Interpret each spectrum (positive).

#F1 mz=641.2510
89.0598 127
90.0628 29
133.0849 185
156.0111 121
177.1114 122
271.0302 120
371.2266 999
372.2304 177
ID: Level 4: C34H35F3N2O7 | [M+H]+. RT = 2.5 min

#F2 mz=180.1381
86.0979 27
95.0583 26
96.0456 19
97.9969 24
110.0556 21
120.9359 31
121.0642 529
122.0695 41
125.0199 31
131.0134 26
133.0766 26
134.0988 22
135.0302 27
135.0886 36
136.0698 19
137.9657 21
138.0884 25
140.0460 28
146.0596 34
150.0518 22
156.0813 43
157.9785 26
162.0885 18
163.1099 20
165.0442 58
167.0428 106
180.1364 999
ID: Composition C11H18NO+; not identified further. RT = 0.6 min

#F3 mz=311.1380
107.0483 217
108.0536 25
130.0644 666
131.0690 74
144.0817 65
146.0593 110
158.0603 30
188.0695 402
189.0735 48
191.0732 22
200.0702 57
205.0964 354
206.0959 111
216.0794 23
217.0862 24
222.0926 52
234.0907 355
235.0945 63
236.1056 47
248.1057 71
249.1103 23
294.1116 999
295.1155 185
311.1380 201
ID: Composition C18H19N2O3+; not identified further. RT = 2.7 min

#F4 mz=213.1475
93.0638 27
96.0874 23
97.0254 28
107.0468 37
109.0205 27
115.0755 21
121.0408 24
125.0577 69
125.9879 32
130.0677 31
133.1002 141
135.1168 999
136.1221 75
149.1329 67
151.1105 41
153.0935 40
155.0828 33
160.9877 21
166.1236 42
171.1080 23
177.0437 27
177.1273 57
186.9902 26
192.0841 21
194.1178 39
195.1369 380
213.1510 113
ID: Ion C12H21O3+, likely [M+H]+ of C12H20O3; structure open. RT = 2.7 min.
Ranked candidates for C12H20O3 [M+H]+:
- cucurbic acid, CCC=CCC1C(O)CCC1CC(=O)O, p=0.26
- not listed, p=0.74

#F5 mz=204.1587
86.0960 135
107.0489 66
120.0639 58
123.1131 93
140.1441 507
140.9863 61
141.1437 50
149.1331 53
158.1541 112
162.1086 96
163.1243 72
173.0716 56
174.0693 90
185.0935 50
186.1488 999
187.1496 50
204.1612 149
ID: Ion C10H22NO3+, likely [M+H]+ of C10H21NO3; structure open. Class: Carboxylic acids and derivatives. RT = 2.0 min.
Ranked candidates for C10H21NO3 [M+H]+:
- CC(O)CCCCCCC(N)C(=O)O (in silico), p=0.09
- 2-amino-3-hydroxydecanoic acid, CCCCCCCC(O)C(N)C(=O)O, p=0.07
- CCCCCCC(O)CC(N)C(=O)O (in silico), p=0.03
- not listed, p=0.81

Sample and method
Source: Homo sapiens
MS platform: maXis impact HD
Extract: 90% ethanol-water
Method: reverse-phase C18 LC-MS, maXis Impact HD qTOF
Material: stool (fecal swab)
Project: American Gut Phase 1 - Metabolomics
Tags: human, stool, fecal, metabolome
